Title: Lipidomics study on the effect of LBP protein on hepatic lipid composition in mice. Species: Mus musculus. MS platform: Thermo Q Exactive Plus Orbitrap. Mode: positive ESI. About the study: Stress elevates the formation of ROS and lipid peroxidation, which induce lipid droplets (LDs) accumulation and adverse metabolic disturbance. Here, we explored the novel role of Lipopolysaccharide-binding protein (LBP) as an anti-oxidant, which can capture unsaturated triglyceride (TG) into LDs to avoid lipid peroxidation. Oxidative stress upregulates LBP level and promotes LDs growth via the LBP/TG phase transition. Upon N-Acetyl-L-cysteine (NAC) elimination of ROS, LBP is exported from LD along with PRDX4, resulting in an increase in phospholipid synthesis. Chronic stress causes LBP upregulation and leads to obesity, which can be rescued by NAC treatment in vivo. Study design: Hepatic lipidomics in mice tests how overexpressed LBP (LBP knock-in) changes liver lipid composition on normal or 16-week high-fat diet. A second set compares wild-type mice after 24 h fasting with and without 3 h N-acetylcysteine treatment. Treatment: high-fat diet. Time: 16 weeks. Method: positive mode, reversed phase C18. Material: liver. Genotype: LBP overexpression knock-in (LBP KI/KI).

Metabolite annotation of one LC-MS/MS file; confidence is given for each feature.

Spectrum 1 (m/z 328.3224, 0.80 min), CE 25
> 89.061 (5.2)
> 90.092 (8.6) C4H12NO+
> 95.086 (5.6) C7H11+
> 173.813 (2.7)
> 272.231 (3.0)
> 275.202 (4.0)
> 283.177 (4.1)
> 283.265 (35.4) C18H35O2+
> 293.213 (7.6)
> 303.031 (2.7)
> 311.223 (5.5)
> 316.666 (2.8)
> 328.322 (100.0) C20H42NO2+ precursor
ID: Ion formula C20H42NO2+; adduct and structure open. Confidence 0.99.
Chance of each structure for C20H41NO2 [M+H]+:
  2-(dimethylamino)ethyl hexadecanoate, CCCCCCCCCCCCCCCC(=O)OCCN(C)C, p=0.25
  1-(dimethylamino)ethyl hexadecanoate, CCCCCCCCCCCCCCCC(=O)OC(C)N(C)C, p=0.07
  N-ethyl-N-(2-hydroxyethyl)hexadecanamide, CCCCCCCCCCCCCCCC(=O)N(CC)CCO, p=0.06
  other, p=0.62

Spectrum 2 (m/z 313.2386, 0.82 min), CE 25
> 81.071 (55.3) C6H9+
> 83.087 (42.3) C6H11+
> 85.102 (41.1) C6H13+
> 90.978 (33.1)
> 95.086 (87.2) C7H11+
> 97.102 (44.1) C7H13+
> 107.087 (26.3) C8H11+
> 109.103 (54.2) C8H13+
> 111.118 (24.1) C8H15+
> 121.101 (30.1) C9H13+
> 123.118 (19.8) C9H15+
> 127.112 (20.8) C8H15O+
> 137.133 (23.7) C10H17+
> 141.128 (26.0) C9H17O+
> 161.134 (21.1) C12H17+
> 164.921 (21.4)
> 217.196 (28.0)
> 231.212 (22.6) C17H27+
> 248.902 (25.8)
> 249.223 (22.8) C17H29O+
> 253.219 (21.1) C16H29O2+
> 263.239 (20.2)
> 266.913 (25.7)
> 271.196 (19.3)
> 271.228 (100.0) C16H31O3+
> 277.217 (67.9)
> 295.227 (85.5)
> 299.260 (23.7)
ID: Ion formula C18H33O4+; adduct and structure open. Confidence 1.00.

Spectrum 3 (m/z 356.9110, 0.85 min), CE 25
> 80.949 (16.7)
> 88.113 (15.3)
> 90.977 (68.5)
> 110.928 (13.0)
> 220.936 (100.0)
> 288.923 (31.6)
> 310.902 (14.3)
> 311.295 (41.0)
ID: Unassigned.

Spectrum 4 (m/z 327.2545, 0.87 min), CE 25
> 80.949 (11.7)
> 81.071 (23.3) C6H9+
> 83.087 (15.6) C6H11+
> 89.061 (7.8)
> 95.086 (32.6) C7H11+
> 97.102 (22.4) C7H13+
> 98.985 (8.6)
> 99.082 (9.0) C6H11O+
> 107.086 (7.9) C8H11+
> 109.102 (25.1) C8H13+
> 111.118 (13.6) C8H15+
> 113.097 (8.6) C7H13O+
> 121.102 (12.3) C9H13+
> 123.118 (20.4) C9H15+
> 127.113 (9.0) C8H15O+
> 129.055 (9.5) C6H9O3+
> 135.118 (8.7) C10H15+
> 137.132 (9.2)
> 161.133 (7.8) C12H17+
> 207.212 (12.5) C15H27+
> 217.196 (17.2) C16H25+
> 225.222 (8.6)
> 235.207 (12.4)
> 253.220 (9.0)
> 271.228 (31.0) C16H31O3+
> 277.218 (8.8) C18H29O2+
> 295.228 (18.3) C18H31O3+
> 327.254 (100.0) C19H35O4+ precursor
ID: Ion formula C19H35O4+; adduct and structure open. Confidence 0.97.

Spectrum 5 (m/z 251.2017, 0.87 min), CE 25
> 81.071 (19.2) C6H9+
> 93.071 (13.8) C7H9+
> 95.086 (26.3) C7H11+
> 97.066 (8.3) C6H9O+
> 97.102 (7.7) C7H13+
> 99.081 (8.0) C6H11O+
> 107.086 (12.1) C8H11+
> 109.102 (14.1) C8H13+
> 113.097 (9.6) C7H13O+
> 119.086 (13.4) C9H11+
> 121.102 (25.2) C9H13+
> 123.118 (10.8) C9H15+
> 127.113 (8.3) C8H15O+
> 131.086 (10.2) C10H11+
> 133.102 (13.7) C10H13+
> 135.081 (10.2) C9H11O+
> 135.118 (13.9) C10H15+
> 137.046 (6.8)
> 141.128 (7.7) C9H17O+
> 147.118 (10.0) C11H15+
> 149.097 (10.2) C10H13O+
> 159.117 (8.1)
> 191.180 (8.2)
> 215.181 (20.4) C16H23+
> 233.119 (6.9)
> 233.154 (8.3)
> 233.191 (31.0) C16H25O+
> 251.202 (100.0) C16H27O2+ precursor
ID: Ion formula C16H27O2+; adduct and structure open. Confidence 1.00.

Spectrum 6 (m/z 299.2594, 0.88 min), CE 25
> 81.071 (75.8) C6H9+
> 83.087 (96.9) C6H11+
> 95.086 (100.0) C7H11+
> 97.102 (80.3) C7H13+
> 109.102 (85.4) C8H13+
> 111.118 (45.7) C8H15+
> 121.102 (25.9) C9H13+
> 123.081 (30.3) C8H11O+
> 123.117 (41.2) C9H15+
> 125.097 (22.8) C8H13O+
> 133.102 (26.9) C10H13+
> 141.128 (28.8) C9H17O+
> 147.118 (27.6) C11H15+
> 149.134 (31.9) C11H17+
> 155.144 (23.0) C10H19O+
> 161.133 (24.0)
> 175.149 (23.7)
> 191.151 (21.4)
> 193.160 (30.4)
> 221.156 (23.7)
> 221.191 (27.3) C15H25O+
> 229.741 (30.0)
> 245.228 (65.8) C18H29+
> 257.175 (76.6)
> 263.238 (46.0)
> 267.195 (24.6)
> 281.210 (26.4)
> 299.259 (33.1) C18H35O3+ precursor
ID: Ion formula C18H35O3+; adduct and structure open. Confidence 1.00.

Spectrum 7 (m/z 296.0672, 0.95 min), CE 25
> 86.097 (11.3) C5H12N+
> 104.108 (100.0) C5H14NO+ choline
> 193.132 (1.0)
> 236.994 (54.8) C5H11KO6P+ from *CCOP(=O)([O-])OCC(O)CO
> 296.067 (65.1) C8H20KNO6P+ precursor
ID: Glycero-3-phosphocholine, C[N+](C)(C)CCOP(=O)([O-])OCC(O)CO; C8H20NO6P, [M+K]+. No standard was run. Class: Glycerophospholipids. Confidence 0.95.
Chance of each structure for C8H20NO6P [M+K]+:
  Glycero-3-phosphocholine, C[N+](C)(C)CCOP(=O)([O-])OCC(O)CO, p=0.95
  other, p=0.05

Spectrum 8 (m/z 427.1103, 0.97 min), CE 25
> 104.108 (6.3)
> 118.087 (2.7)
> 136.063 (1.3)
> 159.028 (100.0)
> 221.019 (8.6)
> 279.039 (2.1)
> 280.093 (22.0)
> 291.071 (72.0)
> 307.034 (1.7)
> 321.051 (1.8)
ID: Not annotated.

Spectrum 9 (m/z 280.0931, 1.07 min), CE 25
> 86.097 (7.8) C5H12N+
> 104.108 (48.2) C5H14NO+ choline
> 221.020 (100.0) C5H11NaO6P+ from *CCOP(=O)([O-])OCC(O)CO
> 280.093 (55.0) C8H20NNaO6P+ precursor
ID: Glycero-3-phosphocholine, C[N+](C)(C)CCOP(=O)([O-])OCC(O)CO; C8H20NO6P, [M+Na]+. No standard was run. Class: Glycerophospholipids. Confidence 0.98.
Chance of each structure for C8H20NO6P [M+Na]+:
  Glycero-3-phosphocholine, C[N+](C)(C)CCOP(=O)([O-])OCC(O)CO, p=0.98
  other, p=0.02

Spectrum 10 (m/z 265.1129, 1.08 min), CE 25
> 81.046 (1.9)
> 89.061 (2.1)
> 112.896 (5.9)
> 122.072 (100.0) C6H8N3+
> 144.048 (27.2) C6H10NOS+
> 158.997 (1.0)
> 265.112 (4.1) C12H17N4OS+ precursor
ID: Ion formula C12H17N4OS+; adduct and structure open. Confidence 1.00.

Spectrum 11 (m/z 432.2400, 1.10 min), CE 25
> 79.055 (1.0)
> 81.034 (1.4)
> 83.050 (1.1)
> 93.071 (1.0)
> 105.071 (100.0) C8H9+
> 111.045 (1.3)
> 119.050 (2.6)
> 119.086 (4.6) C9H11+
> 121.066 (25.8) C8H9O+
> 129.055 (5.3) C6H9O3+
> 135.081 (1.1)
> 147.066 (7.0) C6H11O4+
> 267.124 (7.8)
> 296.066 (1.4)
> 387.181 (9.1)
> 432.241 (1.1) C24H34NO6+ precursor
ID: Ion C24H34NO6+, likely [M+NH4]+ of C24H30O6; structure open. Confidence 0.97.

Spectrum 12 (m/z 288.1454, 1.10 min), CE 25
> 85.029 (41.9) C4H5O2+
> 95.041 (0.8)
> 109.029 (14.7) C6H5O2+
> 126.961 (0.9)
> 127.040 (22.8) C6H7O3+
> 144.102 (2.7) C7H14NO2+
> 145.050 (3.3) C6H9O4+
> 180.031 (0.8)
> 183.882 (0.9)
> 184.187 (0.8)
> 201.934 (1.2)
> 203.932 (4.0)
> 217.196 (0.9)
> 228.051 (2.3)
> 229.072 (23.2)
> 235.206 (1.0)
> 270.067 (1.1)
> 288.145 (100.0) C13H22NO6+ precursor
ID: Ion formula C13H22NO6+; adduct and structure open. Class: Fatty Acyls. Confidence 1.00.

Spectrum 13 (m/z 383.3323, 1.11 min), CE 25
> 81.071 (3.2) C6H9+
> 95.086 (0.9) C7H11+
> 109.102 (0.6) C8H13+
> 157.102 (0.7) C12H13+
> 212.088 (0.8)
> 228.814 (0.6)
> 247.244 (0.7) C18H31+
> 365.322 (1.2) C27H41+
> 383.332 (100.0) C27H43O+ precursor
ID: Ion formula C27H43O+; adduct and structure open. Confidence 1.00.

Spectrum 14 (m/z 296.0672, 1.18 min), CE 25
> 86.097 (11.5) C5H12N+
> 104.108 (100.0) C5H14NO+ choline
> 236.993 (55.6)
> 296.067 (65.5) C8H20KNO6P+ precursor
ID: Glycero-3-phosphocholine, C[N+](C)(C)CCOP(=O)([O-])OCC(O)CO; C8H20NO6P, [M+K]+. No standard was run. Class: Glycerophospholipids. Confidence 0.95.
Chance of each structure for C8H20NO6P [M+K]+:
  Glycero-3-phosphocholine, C[N+](C)(C)CCOP(=O)([O-])OCC(O)CO, p=0.95
  other, p=0.05

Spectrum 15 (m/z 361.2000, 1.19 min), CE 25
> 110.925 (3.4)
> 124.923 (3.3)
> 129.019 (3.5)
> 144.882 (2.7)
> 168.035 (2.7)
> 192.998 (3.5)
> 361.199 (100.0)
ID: No annotation.

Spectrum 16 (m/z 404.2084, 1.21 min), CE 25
> 83.050 (1.6)
> 85.029 (1.5)
> 93.071 (1.8)
> 105.071 (100.0) C8H9+
> 111.045 (3.3)
> 119.050 (2.2)
> 121.065 (39.8) C8H9O+
> 129.055 (8.1) C6H9O3+
> 147.066 (9.5) C6H11O4+
> 199.895 (1.1)
> 212.843 (1.5)
> 229.973 (2.0)
> 238.852 (1.2)
> 267.123 (5.2)
> 316.287 (1.2)
> 328.254 (1.2)
> 328.880 (1.3)
> 369.268 (1.9)
> 387.182 (3.9)
ID: Ion C22H30NO6+, likely [M+NH4]+ of C22H26O6; structure open. Confidence 0.96.
Chance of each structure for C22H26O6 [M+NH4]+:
  Cc1ccc(C2OC3COC(c4ccc(C)cc4)OC3C(C(O)CO)O2)cc1, p=0.47
  Cc1ccc(C2OCC(C(O)C(O)C3COC(c4ccc(C)cc4)O3)O2)cc1, p=0.09
  Cc1ccccc1C1OC2COC(c3ccccc3C)OC2C(C(O)CO)O1, p=0.04
  Cc1ccc(C2OCC(C3OC(c4ccc(C)cc4)OC3C(O)CO)O2)cc1, p=0.03
  other, p=0.37

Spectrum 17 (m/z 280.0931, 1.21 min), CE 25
> 86.097 (7.0) C5H12N+
> 104.108 (48.6) C5H14NO+ choline
> 221.020 (100.0) C5H11NaO6P+ from *CCOP(=O)([O-])OCC(O)CO
> 280.093 (57.9) C8H20NNaO6P+ precursor
ID: Glycero-3-phosphocholine, C[N+](C)(C)CCOP(=O)([O-])OCC(O)CO; C8H20NO6P, [M+Na]+. No standard was run. Class: Glycerophospholipids. Confidence 0.98.
Chance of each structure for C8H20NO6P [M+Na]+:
  Glycero-3-phosphocholine, C[N+](C)(C)CCOP(=O)([O-])OCC(O)CO, p=0.98
  other, p=0.02

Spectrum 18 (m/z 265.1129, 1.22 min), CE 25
> 81.046 (2.2)
> 100.076 (1.7)
> 112.897 (7.8)
> 122.072 (100.0) C6H8N3+
> 144.048 (27.6) C6H10NOS+
> 158.997 (1.2)
> 265.113 (3.4) C12H17N4OS+ precursor
ID: Ion formula C12H17N4OS+; adduct and structure open. Confidence 1.00.

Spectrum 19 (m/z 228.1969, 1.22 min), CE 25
> 81.071 (27.5) C6H9+
> 83.086 (34.0) C6H11+
> 93.071 (9.0) C7H9+
> 95.086 (71.8) C7H11+
> 97.066 (8.5) C6H9O+
> 97.102 (29.2) C7H13+
> 105.071 (5.9) C8H9+
> 107.086 (8.0) C8H11+
> 109.102 (58.2) C8H13+
> 111.081 (11.5) C7H11O+
> 111.118 (4.5) C8H15+
> 119.086 (13.7) C9H11+
> 121.102 (6.0) C9H13+
> 123.081 (7.2) C8H11O+
> 123.118 (6.8) C9H15+
> 129.092 (5.6) C7H13O2+
> 133.102 (20.8) C10H13+
> 135.118 (7.1) C10H15+
> 137.097 (11.6)
> 147.117 (11.6) C11H15+
> 149.133 (7.1) C11H17+
> 151.113 (4.4) C10H15O+
> 151.149 (15.9) C11H19+
> 175.149 (100.0) C13H19+
> 193.159 (46.5) C13H21O+
> 210.186 (7.4) C13H24NO+
> 211.171 (17.3) C13H23O2+
> 228.197 (23.2) C13H26NO2+ precursor
ID: Ion formula C13H26NO2+; adduct and structure open. Class: Fatty Acyls. Confidence 1.00.

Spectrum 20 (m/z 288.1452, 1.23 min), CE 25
> 85.029 (36.2) C4H5O2+
> 88.076 (2.2) C4H10NO+
> 97.983 (1.3)
> 106.087 (13.4) C4H12NO2+
> 109.029 (12.5) C6H5O2+
> 127.040 (23.5) C6H7O3+
> 144.103 (2.7) C7H14NO2+
> 145.051 (2.8) C6H9O4+
> 190.142 (1.4)
> 203.932 (1.5)
> 229.072 (22.1) C10H13O6+
> 229.124 (2.4)
> 270.069 (1.7)
> 288.145 (100.0) C13H22NO6+ precursor
ID: Ion formula C13H22NO6+; adduct and structure open. Class: Fatty Acyls. Confidence 1.00.

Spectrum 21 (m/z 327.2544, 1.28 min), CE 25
> 81.071 (27.2) C6H9+
> 83.087 (13.6) C6H11+
> 95.087 (35.2) C7H11+
> 97.102 (19.3) C7H13+
> 98.985 (10.7)
> 109.102 (23.8) C8H13+
> 111.118 (14.8) C8H15+
> 112.896 (22.4)
> 113.097 (9.6) C7H13O+
> 121.103 (11.3) C9H13+
> 123.118 (16.2) C9H15+
> 127.113 (11.2) C8H15O+
> 133.102 (9.3) C10H13+
> 135.118 (12.4) C10H15+
> 137.134 (9.0) C10H17+
> 141.128 (11.1) C9H17O+
> 151.149 (11.5) C11H19+
> 161.134 (8.5) C12H17+
> 207.213 (12.5) C15H27+
> 217.196 (14.7) C16H25+
> 225.223 (9.5) C15H29O+
> 235.207 (13.5) C16H27O+
> 253.217 (8.7)
> 271.228 (24.5) C16H31O3+
> 277.218 (9.7) C18H29O2+
> 291.197 (10.4)
> 295.229 (14.9) C18H31O3+
> 327.254 (100.0) C19H35O4+ precursor
ID: Ion formula C19H35O4+; adduct and structure open. Confidence 0.98.

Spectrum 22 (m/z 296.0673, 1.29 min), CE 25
> 86.097 (12.9) C5H12N+
> 104.108 (100.0) C5H14NO+ choline
> 236.994 (58.8) C5H11KO6P+ from *CCOP(=O)([O-])OCC(O)CO
> 296.067 (65.7) C8H20KNO6P+ precursor
ID: Glycero-3-phosphocholine, C[N+](C)(C)CCOP(=O)([O-])OCC(O)CO; C8H20NO6P, [M+K]+. No standard was run. Class: Glycerophospholipids. Confidence 0.95.
Chance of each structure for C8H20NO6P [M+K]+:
  Glycero-3-phosphocholine, C[N+](C)(C)CCOP(=O)([O-])OCC(O)CO, p=0.95
  other, p=0.05
